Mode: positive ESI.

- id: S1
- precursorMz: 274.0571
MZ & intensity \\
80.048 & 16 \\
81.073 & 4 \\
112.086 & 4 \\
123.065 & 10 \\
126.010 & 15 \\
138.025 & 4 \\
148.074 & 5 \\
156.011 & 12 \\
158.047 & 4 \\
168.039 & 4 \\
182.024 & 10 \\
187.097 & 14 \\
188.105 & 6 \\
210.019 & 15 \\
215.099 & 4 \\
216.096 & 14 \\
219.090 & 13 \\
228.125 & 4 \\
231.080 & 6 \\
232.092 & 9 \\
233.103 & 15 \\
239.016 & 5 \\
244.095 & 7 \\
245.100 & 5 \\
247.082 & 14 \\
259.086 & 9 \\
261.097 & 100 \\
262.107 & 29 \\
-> Unknown. Retention time: 2.3 min.

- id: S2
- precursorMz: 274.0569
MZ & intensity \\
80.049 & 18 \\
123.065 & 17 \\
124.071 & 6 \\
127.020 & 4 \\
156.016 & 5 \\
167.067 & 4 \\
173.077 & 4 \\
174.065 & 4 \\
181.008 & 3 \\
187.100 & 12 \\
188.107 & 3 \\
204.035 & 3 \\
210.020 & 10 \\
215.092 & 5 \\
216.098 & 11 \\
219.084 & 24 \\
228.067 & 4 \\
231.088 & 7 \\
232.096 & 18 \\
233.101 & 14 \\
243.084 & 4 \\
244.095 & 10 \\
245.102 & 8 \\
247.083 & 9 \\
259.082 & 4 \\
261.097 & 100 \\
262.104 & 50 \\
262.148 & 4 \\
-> Unassigned. Retention time: 2.3 min.

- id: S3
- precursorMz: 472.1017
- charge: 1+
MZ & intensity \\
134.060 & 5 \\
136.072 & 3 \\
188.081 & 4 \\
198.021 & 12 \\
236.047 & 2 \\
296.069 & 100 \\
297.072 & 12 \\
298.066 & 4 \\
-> Likely formula C18H21N3O10S ([M+H]+, ion C18H22N3O10S+). Retention time: 2.3 min.
Structure candidates for C18H21N3O10S [M+H]+, most likely first: CC(=O)Nc1ccc(S(=O)(=O)N(c2cc(C)on2)C2OC(C(=O)O)C(O)C(O)C2O)cc1 (in silico): 0.18 | CC(=O)Nc1ccc(S(=O)(=O)Nc2cc(CC3OC(C(=O)O)C(O)C(O)C3O)on2)cc1 (in silico): 0.03 | something else: 0.79
Peaks: m/z 134.060 C8H8NO+ | m/z 296.069 C12H14N3O4S+

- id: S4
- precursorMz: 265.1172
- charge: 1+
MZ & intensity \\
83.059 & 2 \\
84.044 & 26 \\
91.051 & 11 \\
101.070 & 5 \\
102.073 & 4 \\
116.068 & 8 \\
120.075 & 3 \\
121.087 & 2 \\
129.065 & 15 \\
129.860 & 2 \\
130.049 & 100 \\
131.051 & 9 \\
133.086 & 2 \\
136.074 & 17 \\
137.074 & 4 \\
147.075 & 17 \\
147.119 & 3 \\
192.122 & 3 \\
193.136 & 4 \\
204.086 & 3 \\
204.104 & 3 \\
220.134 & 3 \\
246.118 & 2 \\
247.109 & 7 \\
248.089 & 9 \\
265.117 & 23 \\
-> [M+H]+ of Phenylacetylglutamine (C13H16N2O4); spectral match. c1ccc(CC(=O)NC(CCC(N)=O)C(=O)O)cc1. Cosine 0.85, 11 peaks. Retention time: 2.4 min.
Peaks: m/z 83.059 C4H7N2+ | m/z 84.044 C4H6NO+ | m/z 101.070 C4H9N2O+ | m/z 129.065 C5H9N2O2+ | m/z 130.049 C5H8NO3+ (piece *C(CCC(N)=O)C(=O)O) | m/z 136.074 C8H10NO+ (piece *NC(=O)Cc1ccccc1) | m/z 147.075 C5H11N2O3+ (piece *NC(CCC(N)=O)C(=O)O) | m/z 248.089 C13H14NO4+ (NH3 lost) | m/z 265.117 C13H17N2O4+ precursor

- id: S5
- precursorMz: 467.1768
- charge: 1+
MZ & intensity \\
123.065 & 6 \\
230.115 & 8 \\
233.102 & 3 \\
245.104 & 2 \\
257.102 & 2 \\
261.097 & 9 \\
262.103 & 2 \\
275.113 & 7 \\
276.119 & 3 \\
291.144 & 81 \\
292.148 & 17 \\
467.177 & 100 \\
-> Likely formula C20H26N4O9 ([M+H]+, ion C20H27N4O9+). Likely class: Organooxygen compounds. Retention time: 2.4 min.
Peaks: m/z 230.115 C14H16NO2+ | m/z 291.144 C14H19N4O3+ | m/z 467.177 C20H27N4O9+ precursor

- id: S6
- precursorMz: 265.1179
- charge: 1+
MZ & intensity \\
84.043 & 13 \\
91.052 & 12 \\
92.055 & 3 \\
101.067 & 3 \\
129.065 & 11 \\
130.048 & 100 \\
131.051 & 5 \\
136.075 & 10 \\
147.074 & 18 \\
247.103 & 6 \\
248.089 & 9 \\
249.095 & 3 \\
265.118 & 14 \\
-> Putatively Phenylacetylglutamine (C13H16N2O4, [M+H]+): C(=O)(O)C(CCC(N)=O)NC(=O)Cc1ccccc1. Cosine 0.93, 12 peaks. Retention time: 2.4 min.
Peaks: m/z 84.043 C4H6NO+ | m/z 91.052 C7H7+ benzyl/tropylium | m/z 129.065 C5H9N2O2+ | m/z 130.048 C5H8NO3+ (piece *C(CCC(N)=O)C(=O)O) | m/z 136.075 C8H10NO+ (piece *NC(=O)Cc1ccccc1) | m/z 147.074 C5H11N2O3+ (piece *NC(CCC(N)=O)C(=O)O) | m/z 248.089 C13H14NO4+ (NH3 lost) | m/z 265.118 C13H17N2O4+ precursor

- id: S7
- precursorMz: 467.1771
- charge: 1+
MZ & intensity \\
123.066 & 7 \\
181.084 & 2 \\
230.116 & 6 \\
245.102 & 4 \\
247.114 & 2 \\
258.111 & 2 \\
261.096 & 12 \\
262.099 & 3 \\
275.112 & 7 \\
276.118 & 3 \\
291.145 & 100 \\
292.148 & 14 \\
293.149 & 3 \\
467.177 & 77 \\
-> Likely formula C20H26N4O9 ([M+H]+, ion C20H27N4O9+). Likely class: Organooxygen compounds. Retention time: 2.4 min.
Peaks: m/z 230.116 C14H16NO2+ | m/z 291.145 C14H19N4O3+ | m/z 467.177 C20H27N4O9+ precursor

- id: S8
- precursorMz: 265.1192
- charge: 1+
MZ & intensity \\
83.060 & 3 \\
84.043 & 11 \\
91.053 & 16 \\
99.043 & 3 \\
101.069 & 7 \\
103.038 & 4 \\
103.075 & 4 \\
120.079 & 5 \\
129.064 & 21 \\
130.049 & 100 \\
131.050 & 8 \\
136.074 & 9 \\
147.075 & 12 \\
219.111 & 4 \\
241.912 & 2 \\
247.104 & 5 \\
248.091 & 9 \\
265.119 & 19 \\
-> Formula C13H16N2O4, ion [M+H]+. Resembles Phenylacetylglutamine (C(CC(N)=O)C(NC(=O)Cc1ccccc1)C(=O)O) but not peak for peak; possibly an isomer. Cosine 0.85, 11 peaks. Retention time: 2.4 min.
Peaks: m/z 83.060 C4H7N2+ | m/z 84.043 C4H6NO+ | m/z 91.053 C7H7+ | m/z 101.069 C4H9N2O+ | m/z 129.064 C5H9N2O2+ | m/z 130.049 C5H8NO3+ | m/z 136.074 C8H10NO+ | m/z 147.075 C5H11N2O3+ | m/z 219.111 C12H15N2O2+ (CH2O2 lost) | m/z 247.104 C13H15N2O3+ (H2O lost) | m/z 248.091 C13H14NO4+ (NH3 lost) | m/z 265.119 C13H17N2O4+ precursor

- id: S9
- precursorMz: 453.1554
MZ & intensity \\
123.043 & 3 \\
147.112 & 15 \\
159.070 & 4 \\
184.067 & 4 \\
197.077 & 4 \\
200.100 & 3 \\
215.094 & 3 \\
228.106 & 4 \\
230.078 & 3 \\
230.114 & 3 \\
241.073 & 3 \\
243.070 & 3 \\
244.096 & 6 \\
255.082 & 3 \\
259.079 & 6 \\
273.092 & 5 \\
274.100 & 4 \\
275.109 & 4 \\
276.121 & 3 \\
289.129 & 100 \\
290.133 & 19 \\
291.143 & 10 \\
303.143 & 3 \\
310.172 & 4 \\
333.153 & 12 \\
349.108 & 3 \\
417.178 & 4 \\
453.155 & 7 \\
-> Unassigned. Retention time: 2.5 min.

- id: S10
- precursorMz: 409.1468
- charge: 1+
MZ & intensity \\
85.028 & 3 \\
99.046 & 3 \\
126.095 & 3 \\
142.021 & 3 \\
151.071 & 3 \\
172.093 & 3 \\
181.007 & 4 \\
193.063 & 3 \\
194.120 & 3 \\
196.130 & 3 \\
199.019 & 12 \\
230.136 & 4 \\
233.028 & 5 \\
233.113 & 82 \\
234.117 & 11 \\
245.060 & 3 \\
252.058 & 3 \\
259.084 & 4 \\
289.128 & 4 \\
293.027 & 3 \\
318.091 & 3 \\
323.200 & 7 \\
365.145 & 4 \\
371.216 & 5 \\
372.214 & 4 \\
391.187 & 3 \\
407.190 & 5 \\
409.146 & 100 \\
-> Likely formula C18H26O9 ([M+Na]+, ion C18H26NaO9+). This ion alone may not settle the call. Retention time: 2.6 min.
Peaks: m/z 199.019 C6H8NaO6+ | m/z 233.028 C8H9O8+ | m/z 233.113 C12H18NaO3+ | m/z 245.060 C8H14NaO7+ | m/z 289.128 C13H21O7+ | m/z 409.146 C18H26NaO9+ precursor

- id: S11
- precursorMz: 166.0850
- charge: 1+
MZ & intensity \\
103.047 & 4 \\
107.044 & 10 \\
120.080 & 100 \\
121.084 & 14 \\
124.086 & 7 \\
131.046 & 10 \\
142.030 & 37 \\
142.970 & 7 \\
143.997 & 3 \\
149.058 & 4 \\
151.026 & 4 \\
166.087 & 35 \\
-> The ion is C9H12NO2+. Possibly formed in the source. Retention time: 2.6 min.
Peaks: m/z 120.080 C8H10N+ (CH2O2 lost) | m/z 149.058 C9H9O2+ (NH3 lost)

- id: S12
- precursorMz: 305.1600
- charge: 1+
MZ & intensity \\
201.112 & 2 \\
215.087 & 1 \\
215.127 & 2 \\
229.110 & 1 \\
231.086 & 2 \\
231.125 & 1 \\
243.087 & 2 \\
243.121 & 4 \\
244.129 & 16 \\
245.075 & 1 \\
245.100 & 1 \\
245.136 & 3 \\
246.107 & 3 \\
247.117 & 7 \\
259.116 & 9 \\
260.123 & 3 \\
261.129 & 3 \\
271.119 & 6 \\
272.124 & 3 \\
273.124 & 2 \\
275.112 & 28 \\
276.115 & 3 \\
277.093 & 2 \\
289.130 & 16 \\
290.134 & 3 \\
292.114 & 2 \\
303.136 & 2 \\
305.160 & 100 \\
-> Likely formula C15H20N4O3 ([M+H]+, ion C15H21N4O3+). Retention time: 2.7 min.
Structure candidates for C15H20N4O3 [M+H]+, most likely first: COc1cc(Cc2c(C)nc(N)nc2N)cc(OC)c1OC: 0.20 | COc1cc(Nc2cc(N(C)C)ncn2)cc(OC)c1OC: 0.06 | CNc1ncc(Cc2cc(OC)c(OC)c(OC)c2)c(N)n1: 0.06 | something else: 0.68
Peaks: m/z 201.112 C11H13N4+ | m/z 215.127 C12H15N4+ (C3H6O3 lost) | m/z 231.086 C11H11N4O2+ (C4H10O lost) | m/z 243.121 C13H15N4O+ (C2H6O2 lost) | m/z 245.100 C12H13N4O2+ (C3H8O lost) | m/z 245.136 C13H17N4O+ (C2H4O2 lost) | m/z 247.117 C12H15N4O2+ (C3H6O lost) | m/z 259.116 C13H15N4O2+ (C2H6O lost) | m/z 271.119 C14H15N4O2+ (CH6O lost) | m/z 275.112 C13H15N4O3+ (C2H6 lost) | m/z 289.130 C14H17N4O3+ (CH4 lost) | m/z 305.160 C15H21N4O3+ precursor

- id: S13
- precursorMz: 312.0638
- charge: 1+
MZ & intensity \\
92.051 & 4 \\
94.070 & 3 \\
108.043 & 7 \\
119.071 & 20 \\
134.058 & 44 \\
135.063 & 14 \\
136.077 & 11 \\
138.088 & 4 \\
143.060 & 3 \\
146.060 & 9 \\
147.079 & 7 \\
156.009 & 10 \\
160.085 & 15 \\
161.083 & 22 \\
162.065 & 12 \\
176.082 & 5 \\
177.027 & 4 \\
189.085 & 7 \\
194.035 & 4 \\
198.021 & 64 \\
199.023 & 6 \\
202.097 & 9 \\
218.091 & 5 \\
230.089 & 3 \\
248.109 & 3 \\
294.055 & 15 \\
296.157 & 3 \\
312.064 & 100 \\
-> Likely formula C12H13N3O5S ([M+H]+, ion C12H14N3O5S+). Retention time: 2.7 min.
Structure candidates for C12H13N3O5S [M+H]+, most likely first: N4-acetyl-5-hydroxysulfamethoxazole*, CC(=O)Nc1ccc(S(=O)(=O)Nc2cc(CO)on2)cc1: 0.30 | COc1cc(NS(=O)(=O)c2ccc(NC(C)=O)cc2)no1 (in silico): 0.04 | something else: 0.66
Peaks: m/z 108.043 C6H6NO+ | m/z 134.058 C8H8NO+ | m/z 143.060 C9H7N2+ | m/z 146.060 C9H8NO+ | m/z 147.079 C10H11O+ | m/z 156.009 C6H6NO2S+ | m/z 160.085 C9H10N3+ | m/z 162.065 C8H8N3O+ | m/z 177.027 C8H5N2O3+ | m/z 198.021 C8H8NO3S+ | m/z 202.097 C11H12N3O+ | m/z 218.091 C11H12N3O2+ (CH2O3S lost) | m/z 230.089 C12H12N3O2+ (H2O3S lost) | m/z 312.064 C12H14N3O5S+ precursor

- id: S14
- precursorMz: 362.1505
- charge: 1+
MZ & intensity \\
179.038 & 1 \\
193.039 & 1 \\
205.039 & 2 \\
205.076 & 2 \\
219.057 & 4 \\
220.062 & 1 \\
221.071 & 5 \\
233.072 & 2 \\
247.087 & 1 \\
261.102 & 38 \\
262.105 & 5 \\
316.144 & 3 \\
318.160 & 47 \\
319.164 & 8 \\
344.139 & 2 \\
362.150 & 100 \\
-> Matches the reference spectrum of Levofloxacin. Formula C18H20FN3O4, ion [M+H]+, structure C1(C)COc2c(N3CCN(C)CC3)c(F)cc3c(=O)c(C(=O)O)cn1c23. Retention time: 2.7 min.
Peaks: m/z 205.039 C10H6FN2O2+ | m/z 205.076 C11H10FN2O+ | m/z 219.057 C16H8F+ | m/z 221.071 C11H10FN2O2+ | m/z 233.072 C12H10FN2O2+ | m/z 247.087 C13H12FN2O2+ | m/z 316.144 C17H19FN3O2+ (CH2O2 lost) | m/z 318.160 C17H21FN3O2+ (CO2 lost) | m/z 344.139 C18H19FN3O3+ (H2O lost) | m/z 362.150 C18H21FN3O4+ precursor

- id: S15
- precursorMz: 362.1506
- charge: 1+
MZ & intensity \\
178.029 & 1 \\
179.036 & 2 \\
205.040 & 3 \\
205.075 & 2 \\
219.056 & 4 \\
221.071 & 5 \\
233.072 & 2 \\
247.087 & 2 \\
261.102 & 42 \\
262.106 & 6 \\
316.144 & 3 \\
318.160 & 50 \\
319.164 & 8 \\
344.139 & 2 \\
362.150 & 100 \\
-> C18H20FN3O4, seen as [M+H]+. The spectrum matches Levofloxacin, CC1COc2c(N3CCN(C)CC3)c(F)cc3c(=O)c(C(=O)O)cn1c23 (MSI level 2). Retention time: 2.8 min.
Peaks: m/z 205.040 C10H6FN2O2+ | m/z 205.075 C11H10FN2O+ | m/z 219.056 C11H8FN2O2+ | m/z 221.071 C11H10FN2O2+ | m/z 316.144 C17H19FN3O2+ (CH2O2 lost) | m/z 318.160 C17H21FN3O2+ (CO2 lost) | m/z 344.139 C18H19FN3O3+ (H2O lost) | m/z 362.150 C18H21FN3O4+ precursor

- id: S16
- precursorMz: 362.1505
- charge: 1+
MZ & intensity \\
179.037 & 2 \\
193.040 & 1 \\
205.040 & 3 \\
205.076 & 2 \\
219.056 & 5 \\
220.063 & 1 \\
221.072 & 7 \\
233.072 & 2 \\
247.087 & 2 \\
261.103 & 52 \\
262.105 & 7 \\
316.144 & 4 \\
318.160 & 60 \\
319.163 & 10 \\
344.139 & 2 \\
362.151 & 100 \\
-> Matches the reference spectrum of Levofloxacin. Formula C18H20FN3O4, ion [M+H]+, structure CC1COc2c(N3CCN(C)CC3)c(F)cc3c(=O)c(C(=O)O)cn1c23. Retention time: 2.8 min.
Peaks: m/z 193.040 C9H6FN2O2+ | m/z 205.040 C10H6FN2O2+ | m/z 205.076 C11H10FN2O+ | m/z 219.056 C11H8FN2O2+ | m/z 221.072 C11H10FN2O2+ | m/z 261.103 C14H14FN2O2+ | m/z 316.144 C17H19FN3O2+ (CH2O2 lost) | m/z 318.160 C17H21FN3O2+ (CO2 lost) | m/z 344.139 C18H19FN3O3+ (H2O lost) | m/z 362.151 C18H21FN3O4+ precursor

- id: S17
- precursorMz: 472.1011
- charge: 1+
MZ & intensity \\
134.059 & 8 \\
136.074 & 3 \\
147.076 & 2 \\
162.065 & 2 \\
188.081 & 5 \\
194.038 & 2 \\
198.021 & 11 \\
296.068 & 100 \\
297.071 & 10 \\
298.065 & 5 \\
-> Likely formula C18H21N3O10S ([M+H]+, ion C18H22N3O10S+). Retention time: 2.9 min.
Structure candidates for C18H21N3O10S [M+H]+, most likely first: CC(=O)Nc1ccc(S(=O)(=O)N(c2cc(C)on2)C2OC(C(=O)O)C(O)C(O)C2O)cc1 (in silico): 0.18 | CC(=O)Nc1ccc(S(=O)(=O)Nc2cc(CC3OC(C(=O)O)C(O)C(O)C3O)on2)cc1 (in silico): 0.03 | something else: 0.79
Peaks: m/z 134.059 C8H8NO+ | m/z 188.081 C10H10N3O+ | m/z 198.021 C8H8NO3S+ | m/z 296.068 C12H14N3O4S+

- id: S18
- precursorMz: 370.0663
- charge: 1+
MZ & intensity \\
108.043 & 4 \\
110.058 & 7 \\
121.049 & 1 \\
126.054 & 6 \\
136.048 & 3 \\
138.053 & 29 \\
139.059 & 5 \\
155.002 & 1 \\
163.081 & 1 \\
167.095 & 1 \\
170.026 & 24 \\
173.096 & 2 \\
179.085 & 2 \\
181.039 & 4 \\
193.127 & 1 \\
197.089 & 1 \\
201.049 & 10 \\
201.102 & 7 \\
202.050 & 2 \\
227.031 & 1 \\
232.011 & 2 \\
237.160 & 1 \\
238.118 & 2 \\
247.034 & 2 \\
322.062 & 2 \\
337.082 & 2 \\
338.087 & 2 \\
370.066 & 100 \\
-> Likely formula C15H13F2N3O4S ([M+H]+, ion C15H14F2N3O4S+). Retention time: 2.9 min.
Structure candidates for C15H13F2N3O4S [M+H]+, most likely first: COc1c(CS(=O)c2nc3ccc(OC(F)F)cc3[nH]2)[nH]ccc1=O: 0.30 | COc1c(CSc2nc3cc(O)c(OC(F)F)cc3[nH]2)[nH]ccc1=O (in silico): 0.03 | something else: 0.67
Peaks: m/z 110.058 C6H8NO+ | m/z 121.049 C4H9O4+ | m/z 136.048 C6H6N3O+ | m/z 138.053 C7H8NO2+ | m/z 167.095 C9H12FN2+ | m/z 197.089 C9H13N2O3+ | m/z 370.066 C15H14F2N3O4S+ precursor

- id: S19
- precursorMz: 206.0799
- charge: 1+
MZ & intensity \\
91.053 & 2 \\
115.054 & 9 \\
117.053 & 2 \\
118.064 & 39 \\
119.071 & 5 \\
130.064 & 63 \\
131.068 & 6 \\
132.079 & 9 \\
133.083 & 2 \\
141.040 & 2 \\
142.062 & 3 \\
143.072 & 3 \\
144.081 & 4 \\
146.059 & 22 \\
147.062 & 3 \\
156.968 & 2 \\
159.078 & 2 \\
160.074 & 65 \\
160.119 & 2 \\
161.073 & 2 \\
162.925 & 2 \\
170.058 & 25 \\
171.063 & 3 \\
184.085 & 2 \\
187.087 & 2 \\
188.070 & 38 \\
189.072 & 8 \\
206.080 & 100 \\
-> Indolelactic acid, C11H11NO3, [M+H]+, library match (level 2). SMILES O=C(O)C(O)Cc1c[nH]c2ccccc12. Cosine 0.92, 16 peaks. Retention time: 3.0 min.
Peaks: m/z 115.054 C9H7+ (C2H5NO3 lost) | m/z 118.064 C8H8N+ (piece *c1c[nH]c2ccccc12) | m/z 130.064 C9H8N+ indolylmethyl (quinolinium) | m/z 132.079 C9H10N+ (piece *Cc1c[nH]c2ccccc12) | m/z 144.081 C10H10N+ (CH2O3 lost) | m/z 146.059 C9H8NO+ (C2H4O2 lost) | m/z 160.074 C10H10NO+ (CH2O2 lost) | m/z 170.058 C11H8NO+ (2 H2O lost) | m/z 188.070 C11H10NO2+ (H2O lost) | m/z 206.080 C11H12NO3+ precursor

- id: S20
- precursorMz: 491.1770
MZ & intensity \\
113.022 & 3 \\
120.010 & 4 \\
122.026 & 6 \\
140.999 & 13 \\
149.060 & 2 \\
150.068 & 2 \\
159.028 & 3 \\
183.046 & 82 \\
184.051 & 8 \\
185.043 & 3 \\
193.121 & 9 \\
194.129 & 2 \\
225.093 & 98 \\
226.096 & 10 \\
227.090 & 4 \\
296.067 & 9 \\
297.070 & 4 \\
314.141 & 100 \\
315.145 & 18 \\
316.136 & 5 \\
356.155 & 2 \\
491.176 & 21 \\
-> Unknown. Retention time: 3.0 min.

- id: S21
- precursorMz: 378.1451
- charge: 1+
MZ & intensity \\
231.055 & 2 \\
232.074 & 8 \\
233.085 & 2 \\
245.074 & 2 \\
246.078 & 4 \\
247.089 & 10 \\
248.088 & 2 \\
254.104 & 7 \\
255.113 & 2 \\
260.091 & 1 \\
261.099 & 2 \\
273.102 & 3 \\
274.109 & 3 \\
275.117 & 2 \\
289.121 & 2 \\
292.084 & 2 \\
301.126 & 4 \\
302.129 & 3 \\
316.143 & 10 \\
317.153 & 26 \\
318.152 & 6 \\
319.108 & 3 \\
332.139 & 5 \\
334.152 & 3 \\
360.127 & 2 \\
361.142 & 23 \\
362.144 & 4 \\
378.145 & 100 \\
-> [M+H]+, C18H20FN3O5, CC1COc2c(N3CC[N+](C)([O-])CC3)c(F)cc3c(=O)c(C(=O)O)cn1c23, Levofloxacin N-oxide [level 2]. Retention time: 3.0 min.
Peaks: m/z 273.102 C15H14FN2O2+ | m/z 275.117 C15H16FN2O2+ | m/z 289.121 C17H18FO3+ (CH3N3O2 lost) | m/z 302.129 C16H17FN3O2+ (C2H4O3 lost) | m/z 316.143 C17H19FN3O2+ (CH2O3 lost) | m/z 319.108 C16H16FN2O4+ (C2H5NO lost) | m/z 332.139 C17H19FN3O3+ (CH2O2 lost) | m/z 334.152 C17H21FN3O3+ (CO2 lost) | m/z 378.145 C18H21FN3O5+ precursor

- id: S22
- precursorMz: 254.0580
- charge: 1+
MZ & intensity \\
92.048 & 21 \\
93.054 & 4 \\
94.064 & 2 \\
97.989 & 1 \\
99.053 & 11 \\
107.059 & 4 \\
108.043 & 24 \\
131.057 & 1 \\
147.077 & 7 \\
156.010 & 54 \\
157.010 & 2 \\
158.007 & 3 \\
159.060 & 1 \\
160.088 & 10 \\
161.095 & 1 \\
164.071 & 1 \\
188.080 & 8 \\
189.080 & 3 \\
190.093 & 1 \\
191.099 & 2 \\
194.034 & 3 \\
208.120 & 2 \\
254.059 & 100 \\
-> Likely formula C10H11N3O3S ([M+H]+, ion C10H12N3O3S+). Retention time: 3.1 min.
Peaks: m/z 92.048 C6H6N+ | m/z 94.064 C6H8N+ | m/z 99.053 C4H7N2O+ | m/z 107.059 C6H7N2+ | m/z 108.043 C6H6NO+ | m/z 156.010 C6H6NO2S+ (C4H6N2O lost) | m/z 188.080 C10H10N3O+ (H2O2S lost) | m/z 254.059 C10H12N3O3S+ precursor

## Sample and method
Organism or sample type: Homo sapiens
MS platform: maXis
Study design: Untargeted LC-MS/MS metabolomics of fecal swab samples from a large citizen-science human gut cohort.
Material: feces
Clinical group: unhealthy (not otherwise specified)
Extract: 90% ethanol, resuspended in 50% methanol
Project: AmericanGut3K dataset
